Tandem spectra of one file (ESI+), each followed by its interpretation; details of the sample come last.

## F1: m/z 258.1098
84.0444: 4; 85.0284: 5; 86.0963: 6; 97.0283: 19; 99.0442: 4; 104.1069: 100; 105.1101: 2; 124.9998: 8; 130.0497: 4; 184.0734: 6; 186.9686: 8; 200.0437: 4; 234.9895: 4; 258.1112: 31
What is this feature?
Composition C8H21NO6P+; not identified further. Estimated probability 1.00. Retention time: 0.4 min.
Peak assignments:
85.0284: C4H5O2+
86.0963: C5H12N+
97.0283: C5H5O2+
104.1069: C5H14NO+
124.9998: C2H6O4P+
130.0497: C5H8NO3+
184.0734: C5H15NO4P+ loss of C3H6O2
258.1112: C8H21NO6P+ precursor

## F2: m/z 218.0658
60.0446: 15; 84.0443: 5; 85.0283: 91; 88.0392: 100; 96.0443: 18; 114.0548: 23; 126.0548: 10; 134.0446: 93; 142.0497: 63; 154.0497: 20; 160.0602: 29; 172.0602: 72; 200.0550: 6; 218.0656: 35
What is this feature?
Composition C8H12NO6+; not identified further. Likely class: Carboxylic acids and derivatives. Estimated probability 1.00. Retention time: 0.4 min.
Peak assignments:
60.0446: C2H6NO+
84.0443: C4H6NO+
85.0283: C4H5O2+
88.0392: C3H6NO2+
96.0443: C5H6NO+
114.0548: C5H8NO2+
126.0548: C6H8NO2+ loss of C2H4O4
134.0446: C4H8NO4+ loss of C4H4O2
142.0497: C6H8NO3+ loss of C2H4O3
154.0497: C7H8NO3+ loss of CH2O2 + H2O
160.0602: C6H10NO4+ loss of C2H2O2
172.0602: C7H10NO4+ loss of CH2O2
200.0550: C8H10NO5+ loss of H2O
218.0656: C8H12NO6+ precursor

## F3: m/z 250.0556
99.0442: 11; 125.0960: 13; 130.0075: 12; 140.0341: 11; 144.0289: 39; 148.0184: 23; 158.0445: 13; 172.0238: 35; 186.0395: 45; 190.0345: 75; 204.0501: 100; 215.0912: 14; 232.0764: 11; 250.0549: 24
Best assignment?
Likely formula C8H11NO8 ([M+H]+, ion C8H12NO8+). Likely class: Carboxylic acids and derivatives. Estimated probability 0.95. Retention time: 0.5 min.
Peak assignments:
99.0442: C5H7O2+
140.0341: C6H6NO3+
144.0289: C5H6NO4+
158.0445: C6H8NO4+ loss of C2H4O4
172.0238: C6H6NO5+ loss of C2H6O3
186.0395: C7H8NO5+ loss of CH2O2 + H2O
190.0345: C6H8NO6+ loss of C2H4O2
204.0501: C7H10NO6+ loss of CH2O2
250.0549: C8H12NO8+ precursor
Ranked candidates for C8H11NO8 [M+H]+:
2-(1,2-dicarboxyethylamino)butanedioic acid, O=C(O)CC(NC(CC(=O)O)C(=O)O)C(=O)O: 32%
2-[(2S)-2-amino-3-carboxypropanoyl]oxybutanedioic acid, NC(CC(=O)O)C(=O)OC(CC(=O)O)C(=O)O: 5%
none of these: 63%

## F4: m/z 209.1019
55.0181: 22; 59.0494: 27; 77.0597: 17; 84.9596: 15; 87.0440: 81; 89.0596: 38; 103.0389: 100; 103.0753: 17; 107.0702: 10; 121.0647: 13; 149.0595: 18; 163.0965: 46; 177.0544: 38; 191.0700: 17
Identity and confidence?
Composition C8H17O6+; not identified further. Estimated probability 0.99. Retention time: 0.6 min.
Peak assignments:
55.0181: C3H3O+
59.0494: C3H7O+
77.0597: C3H9O2+
87.0440: C4H7O2+
89.0596: C4H9O2+
103.0389: C4H7O3+
103.0753: C5H11O2+
107.0702: C4H11O3+
163.0965: C7H15O4+ loss of CH2O2

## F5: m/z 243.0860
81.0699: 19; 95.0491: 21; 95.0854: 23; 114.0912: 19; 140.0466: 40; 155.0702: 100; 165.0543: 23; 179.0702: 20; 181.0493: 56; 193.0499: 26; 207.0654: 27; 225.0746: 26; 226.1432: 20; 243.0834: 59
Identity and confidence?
Unassigned. Retention time: 0.6 min.

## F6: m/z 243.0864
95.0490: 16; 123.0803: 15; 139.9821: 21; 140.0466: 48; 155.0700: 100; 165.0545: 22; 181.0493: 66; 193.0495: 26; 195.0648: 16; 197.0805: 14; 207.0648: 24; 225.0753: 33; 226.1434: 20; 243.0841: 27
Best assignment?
Likely formula C11H14O6 ([M+H]+, ion C11H15O6+). Likely class: Organooxygen compounds. Estimated probability 0.94. Retention time: 1.0 min.
Peak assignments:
95.0490: C6H7O+
123.0803: C8H11O+
140.0466: C7H8O3+•
155.0700: C8H11O3+ loss of C3H4O3
165.0545: C9H9O3+ loss of C2H6O3
181.0493: C9H9O4+ loss of C2H6O2
193.0495: C10H9O4+ loss of CH6O2
195.0648: C10H11O4+ loss of CH4O2
197.0805: C10H13O4+ loss of CH2O2
207.0648: C11H11O4+ loss of 2 H2O
225.0753: C11H13O5+ loss of H2O
243.0841: C11H15O6+ precursor
Ranked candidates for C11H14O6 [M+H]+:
2,3-dihydroxy-1-(4-hydroxy-3,5-dimethoxyphenyl)propan-1-one, COc1cc(C(=O)C(O)CO)cc(OC)c1O: 48%
methyl 2-hydroxy-2-(4-hydroxy-3,5-dimethoxyphenyl)acetate, COC(=O)C(O)c1cc(OC)c(O)c(OC)c1: 4%
none of these: 48%

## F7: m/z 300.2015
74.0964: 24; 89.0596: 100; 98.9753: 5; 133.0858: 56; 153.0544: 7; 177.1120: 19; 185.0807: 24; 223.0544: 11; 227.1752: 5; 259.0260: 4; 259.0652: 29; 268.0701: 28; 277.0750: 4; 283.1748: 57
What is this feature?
Composition C12H30NO7+; not identified further. Estimated probability 1.00. Retention time: 1.3 min.
Peak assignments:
89.0596: C4H9O2+
133.0858: C6H13O3+
153.0544: C8H9O3+
283.1748: C12H27O7+ loss of NH3

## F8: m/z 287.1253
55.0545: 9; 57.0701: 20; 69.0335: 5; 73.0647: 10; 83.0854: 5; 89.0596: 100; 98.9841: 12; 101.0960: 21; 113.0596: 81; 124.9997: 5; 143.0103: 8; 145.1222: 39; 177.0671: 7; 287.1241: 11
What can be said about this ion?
Likely formula C10H23O7P ([M+H]+, ion C10H24O7P+). Likely class: Organic phosphoric acids and derivatives. Estimated probability 0.90. Retention time: 2.4 min.
Peak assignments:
55.0545: C4H7+
57.0701: C4H9+
69.0335: C4H5O+
73.0647: C4H9O+
83.0854: C6H11+
89.0596: C4H9O2+
98.9841: H4O4P+
101.0960: C6H13O+
113.0596: C6H9O2+
124.9997: C2H6O4P+
143.0103: C2H8O5P+
145.1222: C8H17O2+
177.0671: C7H14O3P+
287.1241: C10H24O7P+ precursor
Ranked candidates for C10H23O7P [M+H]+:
CCCCOCCOCCOP(=O)(O)OCCO (in silico): 9%
2-[2-(2-butoxyethoxy)ethoxy]ethyl dihydrogen phosphate, CCCCOCCOCCOCCOP(=O)(O)O (in silico): 6%
none of these: 85%

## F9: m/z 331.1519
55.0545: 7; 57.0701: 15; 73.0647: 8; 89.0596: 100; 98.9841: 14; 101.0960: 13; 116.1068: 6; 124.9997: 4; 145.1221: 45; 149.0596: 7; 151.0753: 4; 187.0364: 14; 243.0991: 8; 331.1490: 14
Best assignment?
Likely formula C12H27O8P ([M+H]+, ion C12H28O8P+). Likely class: Organic phosphoric acids and derivatives. Estimated probability 0.90. Retention time: 2.7 min.
Peak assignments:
55.0545: C4H7+
57.0701: C4H9+
73.0647: C4H9O+
89.0596: C4H9O2+
98.9841: H4O4P+
101.0960: C6H13O+
124.9997: C2H6O4P+
145.1221: C8H17O2+
149.0596: C9H9O2+
187.0364: C4H12O6P+
243.0991: C8H20O6P+ loss of C4H8O2
331.1490: C12H28O8P+ precursor
Ranked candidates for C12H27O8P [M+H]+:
CCCCOCCOCCOP(=O)(O)OCCOCCO (in silico): 21%
none of these: 79%

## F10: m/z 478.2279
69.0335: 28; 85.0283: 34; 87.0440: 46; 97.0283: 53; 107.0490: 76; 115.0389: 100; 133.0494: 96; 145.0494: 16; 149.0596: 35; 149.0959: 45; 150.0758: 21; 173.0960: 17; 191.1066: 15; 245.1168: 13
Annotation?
Composition C21H36NO11+; not identified further. Likely class: Fatty Acyls. Estimated probability 1.00. Retention time: 2.8 min.
Peak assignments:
69.0335: C4H5O+
85.0283: C4H5O2+
87.0440: C4H7O2+
97.0283: C5H5O2+
107.0490: C7H7O+
115.0389: C5H7O3+
133.0494: C5H9O4+
145.0494: C6H9O4+
149.0596: C9H9O2+
149.0959: C10H13O+
150.0758: C5H12NO4+
173.0960: C12H13O+
191.1066: C12H15O2+
245.1168: C15H17O3+

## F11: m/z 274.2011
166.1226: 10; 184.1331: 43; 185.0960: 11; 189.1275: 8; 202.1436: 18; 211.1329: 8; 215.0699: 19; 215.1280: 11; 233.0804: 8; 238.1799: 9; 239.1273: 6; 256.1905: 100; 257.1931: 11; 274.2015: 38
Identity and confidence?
Composition C14H28NO4+; not identified further. Estimated probability 0.99. Retention time: 2.9 min.
Peak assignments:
184.1331: C10H18NO2+ loss of C4H10O2
189.1275: C13H17O+ loss of CH11NO3
202.1436: C10H20NO3+ loss of C4H8O
211.1329: C12H19O3+ loss of C2H9NO
215.1280: C11H19O4+ loss of C3H9N
238.1799: C14H24NO2+ loss of 2 H2O
256.1905: C14H26NO3+ loss of H2O
274.2015: C14H28NO4+ precursor

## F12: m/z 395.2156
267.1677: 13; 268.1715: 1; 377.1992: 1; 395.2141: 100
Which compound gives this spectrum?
Likely formula C18H32N2O6 ([M+Na]+, ion C18H32N2NaO6+). Estimated probability 0.91. Retention time: 3.1 min.
Peak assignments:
267.1677: C12H24N2NaO3+
395.2141: C18H32N2NaO6+ precursor
Ranked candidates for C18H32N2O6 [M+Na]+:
O=C(O)CCCCC(=O)NCCCCCCNC(=O)CCCCC(=O)O: 20%
none of these: 80%

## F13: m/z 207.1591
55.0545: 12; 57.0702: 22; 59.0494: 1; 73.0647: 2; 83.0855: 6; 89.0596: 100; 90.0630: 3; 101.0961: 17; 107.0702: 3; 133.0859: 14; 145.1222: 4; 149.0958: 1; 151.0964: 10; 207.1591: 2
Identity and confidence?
Composition C10H23O4+; not identified further. Likely class: Organooxygen compounds. Estimated probability 1.00. Retention time: 3.5 min.
Peak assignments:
55.0545: C4H7+
57.0702: C4H9+
83.0855: C6H11+
89.0596: C4H9O2+
101.0961: C6H13O+
133.0859: C6H13O3+ loss of C4H10O
151.0964: C6H15O4+ loss of C4H8
207.1591: C10H23O4+ precursor

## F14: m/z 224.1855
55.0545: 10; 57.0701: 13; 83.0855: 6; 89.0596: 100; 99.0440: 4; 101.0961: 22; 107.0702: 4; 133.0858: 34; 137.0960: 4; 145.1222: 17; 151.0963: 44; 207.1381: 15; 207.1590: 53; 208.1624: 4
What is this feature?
Triethylene glycol monobutyl ether, CCCCOCCOCCOCCO; C10H22O4, [M+NH4]+. No standard was run. Likely class: Organooxygen compounds. Estimated probability 0.95. Retention time: 3.5 min.
Peak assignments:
55.0545: C4H7+
57.0701: C4H9+ (piece *CCCC)
83.0855: C6H11+
89.0596: C4H9O2+ (piece *CCOCCO)
99.0440: C5H7O2+
101.0961: C6H13O+ (piece *CCOCCCC)
145.1222: C8H17O2+ (piece *CCOCCOCCCC)
151.0963: C6H15O4+ (piece *OCCOCCOCCO)
207.1590: C10H23O4+ loss of NH3
Ranked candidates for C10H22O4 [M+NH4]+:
Triethylene glycol monobutyl ether, CCCCOCCOCCOCCO: 95%
none of these: 5%

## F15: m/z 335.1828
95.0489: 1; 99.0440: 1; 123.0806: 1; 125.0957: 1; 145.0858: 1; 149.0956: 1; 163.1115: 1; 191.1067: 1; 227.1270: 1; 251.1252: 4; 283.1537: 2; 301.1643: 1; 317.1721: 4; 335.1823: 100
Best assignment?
Likely formula C17H28O5 ([M+Na]+, ion C17H28NaO5+). Estimated probability 0.92. Retention time: 3.6 min.
Peak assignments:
95.0489: C6H7O+
99.0440: C5H7O2+
123.0806: C8H11O+
125.0957: C8H13O+
145.0858: C7H13O3+
149.0956: C10H13O+
163.1115: C11H15O+
191.1067: C12H15O2+
227.1270: C12H19O4+
251.1252: C12H20NaO4+ loss of C5H8O
283.1537: C15H23O5+ loss of C2H5Na
317.1721: C17H26NaO4+ loss of H2O
335.1823: C17H28NaO5+ precursor

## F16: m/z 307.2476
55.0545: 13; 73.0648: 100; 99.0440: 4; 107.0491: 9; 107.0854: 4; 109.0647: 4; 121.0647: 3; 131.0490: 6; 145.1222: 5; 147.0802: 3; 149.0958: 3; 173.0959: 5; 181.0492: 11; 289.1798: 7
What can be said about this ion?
Composition C16H35O5+; not identified further. Estimated probability 0.92. Retention time: 4.0 min.
Peak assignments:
55.0545: C4H7+
73.0648: C4H9O+
107.0491: C7H7O+
107.0854: C8H11+
109.0647: C7H9O+
145.1222: C8H17O2+
Ranked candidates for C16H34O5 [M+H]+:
4-[4-[4-(4-hydroxybutoxy)butoxy]butoxy]butan-1-ol, OCCCCOCCCCOCCCCOCCCCO: 12%
none of these: 88%

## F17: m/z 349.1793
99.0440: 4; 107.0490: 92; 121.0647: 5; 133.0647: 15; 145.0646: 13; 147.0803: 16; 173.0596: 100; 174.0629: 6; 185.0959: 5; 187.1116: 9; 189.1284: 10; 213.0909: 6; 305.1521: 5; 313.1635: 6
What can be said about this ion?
Ion formula probably C23H25O3+. Estimated probability 0.58. Retention time: 4.1 min.
Peak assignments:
99.0440: C5H7O2+
107.0490: C7H7O+
121.0647: C8H9O+
133.0647: C9H9O+
145.0646: C10H9O+
147.0803: C10H11O+
173.0596: C11H9O2+
185.0959: C13H13O+
187.1116: C13H15O+
213.0909: C14H13O2+

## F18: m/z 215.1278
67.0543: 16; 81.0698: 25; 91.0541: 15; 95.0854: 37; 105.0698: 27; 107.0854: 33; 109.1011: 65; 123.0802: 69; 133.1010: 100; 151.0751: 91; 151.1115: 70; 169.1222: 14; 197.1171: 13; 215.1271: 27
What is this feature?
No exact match. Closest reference: 3-hydroxy-4-decenoic acid, CCCCCC=CC(O)CC(=O)O ([M+H-H2O]+ 169.1223), shifted by +46.0055 (+CH2O2). Ion formula C11H19O4+. Treat the relationship as a lead only. Retention time: 4.2 min.
Peak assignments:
67.0543: C5H7+
81.0698: C6H9+
91.0541: C7H7+
95.0854: C7H11+
105.0698: C8H9+
107.0854: C8H11+
109.1011: C8H13+
123.0802: C8H11O+ loss of C3H8O3
133.1010: C10H13+ loss of CH6O4
151.0751: C9H11O2+ loss of C2H8O2
151.1115: C10H15O+ loss of CH2O2 + H2O
169.1222: C10H17O2+ loss of CH2O2
197.1171: C11H17O3+ loss of H2O
215.1271: C11H19O4+ precursor

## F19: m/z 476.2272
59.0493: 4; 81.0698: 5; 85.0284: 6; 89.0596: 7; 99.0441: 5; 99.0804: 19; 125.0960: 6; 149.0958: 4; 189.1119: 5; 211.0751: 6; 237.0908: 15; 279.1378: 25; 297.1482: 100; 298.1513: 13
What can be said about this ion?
Likely formula C25H30O8 ([M+NH4]+, ion C25H34NO8+). Estimated probability 0.97. Retention time: 4.3 min.
Peak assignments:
59.0493: C3H7O+
81.0698: C6H9+
85.0284: C4H5O2+
89.0596: C4H9O2+
99.0441: C5H7O2+
99.0804: C6H11O+
125.0960: C8H13O+
149.0958: C10H13O+
189.1119: C9H17O4+
211.0751: C14H11O2+
237.0908: C16H13O2+
279.1378: C19H19O2+
297.1482: C19H21O3+
Ranked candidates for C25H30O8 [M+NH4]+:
O=C1CCCCc2ccc(O)c(c2)-c2cc(ccc2OC2OC(CO)C(O)C(O)C2O)CC1: 14%
O=C1CCCCc2ccc(OC3OC(CO)C(O)C(O)C3O)c(c2)Oc2ccc(cc2)CC1: 11%
none of these: 75%

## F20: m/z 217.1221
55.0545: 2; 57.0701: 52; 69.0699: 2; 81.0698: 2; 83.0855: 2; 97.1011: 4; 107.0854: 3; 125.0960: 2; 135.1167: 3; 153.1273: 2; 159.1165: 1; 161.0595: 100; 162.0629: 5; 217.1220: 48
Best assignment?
Composition C14H17O2+; not identified further. Estimated probability 0.99. Retention time: 4.4 min.
Peak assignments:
57.0701: C4H9+
161.0595: C10H9O2+ loss of C4H8
217.1220: C14H17O2+ precursor

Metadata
Source given for the study: built environment
MS platform: Q Exactive
Preparation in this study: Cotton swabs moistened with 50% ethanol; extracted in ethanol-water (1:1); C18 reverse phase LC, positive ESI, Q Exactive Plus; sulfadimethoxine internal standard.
Setting: office building
Method: C18 positive ESI Q Exactive Plus
Material: vinyl surface swab
Extract: 50% ethanol
Surface location: floor_addIfOfficeOrLab
Title: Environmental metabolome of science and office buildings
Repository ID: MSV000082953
